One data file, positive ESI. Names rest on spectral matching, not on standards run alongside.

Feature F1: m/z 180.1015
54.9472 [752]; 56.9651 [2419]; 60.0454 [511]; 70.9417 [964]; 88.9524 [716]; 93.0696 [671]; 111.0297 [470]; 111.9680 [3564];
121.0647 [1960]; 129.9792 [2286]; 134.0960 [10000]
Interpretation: C10H14NO2+; most likely C10H13NO2 as [M+H]+. No structure assigned. Elutes at 6.5 min. Collision energy 40.
Peaks: 93.0696 = C7H9+ (C3H5NO2 lost); 121.0647 = C8H9O+ (C2H5NO lost); 134.0960 = C9H12N+ (CH2O2 lost)

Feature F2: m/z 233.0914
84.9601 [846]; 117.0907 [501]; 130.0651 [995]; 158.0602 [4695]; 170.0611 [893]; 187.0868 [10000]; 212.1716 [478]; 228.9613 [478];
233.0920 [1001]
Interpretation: Ion formula C12H13N2O3+; adduct and structure open. Elutes at 6.8 min. Collision energy 40.
Peaks: 130.0651 = C9H8N+; 158.0602 = C10H8NO+ (C2H5NO2 lost); 187.0868 = C11H11N2O+ (CH2O2 lost); 233.0920 = C12H13N2O3+ (precursor)

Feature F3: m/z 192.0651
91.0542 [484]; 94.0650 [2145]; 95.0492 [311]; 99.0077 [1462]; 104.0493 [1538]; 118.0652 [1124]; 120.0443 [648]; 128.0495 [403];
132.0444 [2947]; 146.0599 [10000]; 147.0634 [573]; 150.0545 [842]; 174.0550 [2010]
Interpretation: Ion formula C10H10NO3+; adduct and structure open. Elutes at 6.5 min. Collision energy 40.
Peaks: 91.0542 = C7H7+; 94.0650 = C6H8N+ (C4H2O3 lost); 99.0077 = C4H3O3+ (C6H7N lost); 104.0493 = C7H6N+ (C3H4O3 lost); 118.0652 = C8H8N+ (C2H2O3 lost); 120.0443 = C7H6NO+ (C3H4O2 lost); 128.0495 = C9H6N+ (CH2O2 + H2O lost); 132.0444 = C8H6NO+ (C2H4O2 lost); 146.0599 = C9H8NO+ (CH2O2 lost); 150.0545 = C8H8NO2+ (C2H2O lost); 174.0550 = C10H8NO2+ (H2O lost)

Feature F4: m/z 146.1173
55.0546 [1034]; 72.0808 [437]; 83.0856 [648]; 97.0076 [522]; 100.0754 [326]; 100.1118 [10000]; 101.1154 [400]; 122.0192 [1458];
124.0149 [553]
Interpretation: Ion formula C7H16NO2+; adduct and structure open. Elutes at 6.7 min. Collision energy 40.
Peaks: 55.0546 = C4H7+ (C3H9NO2 lost); 72.0808 = C4H10N+ (C3H6O2 lost); 83.0856 = C6H11+ (CH5NO2 lost); 100.1118 = C6H14N+ (CH2O2 lost)

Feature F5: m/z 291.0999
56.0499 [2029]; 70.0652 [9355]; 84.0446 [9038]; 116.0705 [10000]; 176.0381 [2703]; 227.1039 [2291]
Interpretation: C11H19N2O5S+; most likely C11H18N2O5S as [M+H]+. No structure assigned. Class: Carboxylic acids and derivatives. Elutes at 6.7 min. Collision energy 40.
Peaks: 56.0499 = C3H6N+; 70.0652 = C4H8N+; 84.0446 = C4H6NO+; 116.0705 = C5H10NO2+; 176.0381 = C6H10NO3S+

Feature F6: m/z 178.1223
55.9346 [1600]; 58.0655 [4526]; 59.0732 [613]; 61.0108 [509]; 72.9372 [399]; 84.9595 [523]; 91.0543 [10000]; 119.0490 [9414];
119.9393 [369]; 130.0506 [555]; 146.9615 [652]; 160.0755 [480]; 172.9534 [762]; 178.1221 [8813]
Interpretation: Ion formula C11H16NO+; adduct and structure open. Elutes at 7.0 min. Collision energy 40.
Peaks: 58.0655 = C3H8N+; 91.0543 = C7H7+ (C4H9NO lost); 119.0490 = C8H7O+ (C3H9N lost); 178.1221 = C11H16NO+ (precursor)
Ranked candidates for C11H16NO [M]+: (3-formylphenyl)methyl-trimethylazanium, C[N+](C)(C)Cc1cccc(C=O)c1 0.34; (2-formylphenyl)methyl-trimethylazanium, C[N+](C)(C)Cc1ccccc1C=O 0.27; trimethyl(phenacyl)azanium, C[N+](C)(C)CC(=O)c1ccccc1 0.16; (4-formylphenyl)methyl-trimethylazanium, C[N+](C)(C)Cc1ccc(C=O)cc1 0.04; other 0.19

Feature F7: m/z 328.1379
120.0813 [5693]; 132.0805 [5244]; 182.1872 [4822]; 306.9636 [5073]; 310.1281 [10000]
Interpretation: Ion formula C15H22NO7+; adduct and structure open. Elutes at 6.5 min. Collision energy 40.
Peaks: 120.0813 = C8H10N+; 132.0805 = C9H10N+; 310.1281 = C15H20NO6+ (H2O lost)

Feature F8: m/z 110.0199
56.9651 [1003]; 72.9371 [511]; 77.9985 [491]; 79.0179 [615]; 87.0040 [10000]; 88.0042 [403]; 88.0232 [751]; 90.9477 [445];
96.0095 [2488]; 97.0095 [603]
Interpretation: Not annotated. Elutes at 6.3 min. Collision energy 40.

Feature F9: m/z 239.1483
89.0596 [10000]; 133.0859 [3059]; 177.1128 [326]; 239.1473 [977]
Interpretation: Ion formula C10H23O6+; adduct and structure open. Elutes at 7.1 min. Collision energy 40.
Peaks: 89.0596 = C4H9O2+; 133.0859 = C6H13O3+; 239.1473 = C10H23O6+ (precursor)

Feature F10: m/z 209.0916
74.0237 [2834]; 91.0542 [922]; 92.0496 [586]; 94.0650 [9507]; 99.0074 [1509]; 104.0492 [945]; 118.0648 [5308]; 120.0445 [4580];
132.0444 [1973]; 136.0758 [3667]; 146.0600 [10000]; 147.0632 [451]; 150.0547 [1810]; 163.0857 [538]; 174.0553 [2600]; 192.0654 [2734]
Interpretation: Neutral formula C10H12N2O3 ([M+H]+); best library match Kynurenine, SMILES Nc1ccccc1C(=O)CC(N)C(=O)O. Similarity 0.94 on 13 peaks. Elutes at 6.5 min. Collision energy 40.
Peaks: 74.0237 = C2H4NO2+; 94.0650 = C6H8N+ from *c1ccccc1N; 99.0074 = C4H3O3+; 104.0492 = C7H6N+; 118.0648 = C8H8N+ (C2H5NO3 lost); 120.0445 = C7H6NO+ from *C(=O)c1ccccc1N; 132.0444 = C8H6NO+ (C2H7NO2 lost); 136.0758 = C8H10NO+ from *CC(=O)c1ccccc1N; 146.0600 = C9H8NO+ (CH5NO2 lost); 150.0547 = C8H8NO2+ (C2H5NO lost); 174.0553 = C10H8NO2+ (H2O + NH3 lost); 192.0654 = C10H10NO3+ (NH3 lost)

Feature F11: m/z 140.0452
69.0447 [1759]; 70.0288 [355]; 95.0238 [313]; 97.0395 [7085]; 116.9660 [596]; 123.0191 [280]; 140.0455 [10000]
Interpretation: Ion formula C5H6N3O2+; adduct and structure open. Elutes at 6.4 min. Collision energy 40.
Peaks: 69.0447 = C3H5N2+ (C2HNO2 lost); 70.0288 = C3H4NO+ (C2H2N2O lost); 95.0238 = C4H3N2O+ (CH3NO lost); 97.0395 = C4H5N2O+ (HNCO lost); 140.0455 = C5H6N3O2+ (precursor)

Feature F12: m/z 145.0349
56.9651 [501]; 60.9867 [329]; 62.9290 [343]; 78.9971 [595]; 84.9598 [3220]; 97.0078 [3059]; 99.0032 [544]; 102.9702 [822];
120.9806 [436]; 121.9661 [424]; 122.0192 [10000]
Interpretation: No annotation. Elutes at 6.9 min. Collision energy 40.

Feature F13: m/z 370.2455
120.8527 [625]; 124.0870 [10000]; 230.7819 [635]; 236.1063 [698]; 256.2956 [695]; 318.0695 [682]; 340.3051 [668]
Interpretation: Not annotated. Elutes at 6.5 min. Collision energy 40.

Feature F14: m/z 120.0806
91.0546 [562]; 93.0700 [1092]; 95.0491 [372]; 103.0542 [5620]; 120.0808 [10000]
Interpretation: Ion formula C8H10N+; adduct and structure open. Possibly formed in the source. Elutes at 6.3 min. Collision energy 40.
Peaks: 91.0546 = C7H7+ (CH3N lost); 93.0700 = C7H9+ (HCN lost); 103.0542 = C8H7+ (NH3 lost); 120.0808 = C8H10N+ (precursor)

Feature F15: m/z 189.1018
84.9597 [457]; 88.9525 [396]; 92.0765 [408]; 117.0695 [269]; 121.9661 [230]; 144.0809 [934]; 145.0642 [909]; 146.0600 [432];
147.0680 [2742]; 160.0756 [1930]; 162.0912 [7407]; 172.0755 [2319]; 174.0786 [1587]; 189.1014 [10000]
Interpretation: Ion formula C11H13N2O+; adduct and structure open. Elutes at 7.0 min. Collision energy 40.
Peaks: 144.0809 = C10H10N+ (CH3NO lost); 145.0642 = C10H9O+ (CH4N2 lost); 146.0600 = C9H8NO+ (C2H5N lost); 147.0680 = C9H9NO+•; 160.0756 = C10H10NO+ (CH3N lost); 162.0912 = C10H12NO+ (HCN lost); 172.0755 = C11H10NO+ (NH3 lost); 174.0786 = C10H10N2O+•; 189.1014 = C11H13N2O+ (precursor)

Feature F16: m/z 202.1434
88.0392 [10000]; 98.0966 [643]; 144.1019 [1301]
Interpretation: C10H20NO3+; most likely C10H19NO3 as [M+H]+. No structure assigned. Class: Carboxylic acids and derivatives. Elutes at 6.7 min. Collision energy 40.
Peaks: 88.0392 = C3H6NO2+; 98.0966 = C6H12N+; 144.1019 = C7H14NO2+ (C3H6O lost)
Ranked candidates for C10H19NO3 [M+H]+: CC(=O)CCNC(CC(C)C)C(=O)O (in silico) 0.21; other 0.79

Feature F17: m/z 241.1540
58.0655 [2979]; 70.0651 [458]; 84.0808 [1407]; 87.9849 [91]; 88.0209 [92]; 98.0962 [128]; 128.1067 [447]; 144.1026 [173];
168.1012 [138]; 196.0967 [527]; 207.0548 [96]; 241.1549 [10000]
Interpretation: Ion formula C12H21N2O3+; adduct and structure open. Elutes at 6.3 min. Collision energy 40.
Peaks: 58.0655 = C3H8N+; 70.0651 = C4H8N+; 84.0808 = C5H10N+; 98.0962 = C6H12N+; 128.1067 = C7H14NO+; 144.1026 = C7H14NO2+ (C5H7NO lost); 168.1012 = C9H14NO2+ (C3H7NO lost); 196.0967 = C10H14NO3+ (C2H7N lost); 241.1549 = C12H21N2O3+ (precursor)
Ranked candidates: N,N-dimethyl-prolyl-proline, C[N+]1(C)CCCC1C(=O)N1CCCC1C(=O)O as [M]+ 0.30; CN(C)CCC=CC(=O)N1CCCC1C(=O)O as [M+H]+ (in silico) 0.03; other 0.67

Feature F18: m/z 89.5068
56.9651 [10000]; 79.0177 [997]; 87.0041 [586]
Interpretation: No confident match or formula. Elutes at 6.8 min. Collision energy 40.

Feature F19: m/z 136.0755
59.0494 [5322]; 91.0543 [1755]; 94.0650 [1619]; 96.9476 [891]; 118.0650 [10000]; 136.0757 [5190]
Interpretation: Ion formula C8H10NO+; adduct and structure open. Possibly formed in the source. Elutes at 6.5 min. Collision energy 40.
Peaks: 59.0494 = C3H7O+ (C5H3N lost); 91.0543 = C7H7+ (CH3NO lost); 94.0650 = C6H8N+ (C2H2O lost); 118.0650 = C8H8N+ (H2O lost); 136.0757 = C8H10NO+ (precursor)

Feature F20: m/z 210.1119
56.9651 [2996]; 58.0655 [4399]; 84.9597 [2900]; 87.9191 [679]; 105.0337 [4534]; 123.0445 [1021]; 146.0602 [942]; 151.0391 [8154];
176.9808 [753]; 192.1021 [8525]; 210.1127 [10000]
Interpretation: Ion formula C11H16NO3+; adduct and structure open. Elutes at 6.6 min. Collision energy 40.
Peaks: 58.0655 = C3H8N+; 105.0337 = C7H5O+; 123.0445 = C7H7O2+ (C4H9NO lost); 146.0602 = C9H8NO+ (C2H8O2 lost); 151.0391 = C8H7O3+ (C3H9N lost); 192.1021 = C11H14NO2+ (H2O lost); 210.1127 = C11H16NO3+ (precursor)

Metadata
Source: Canis lupus familiaris
Acquired on: Thermo Q Exactive Orbitrap
Material: serum
This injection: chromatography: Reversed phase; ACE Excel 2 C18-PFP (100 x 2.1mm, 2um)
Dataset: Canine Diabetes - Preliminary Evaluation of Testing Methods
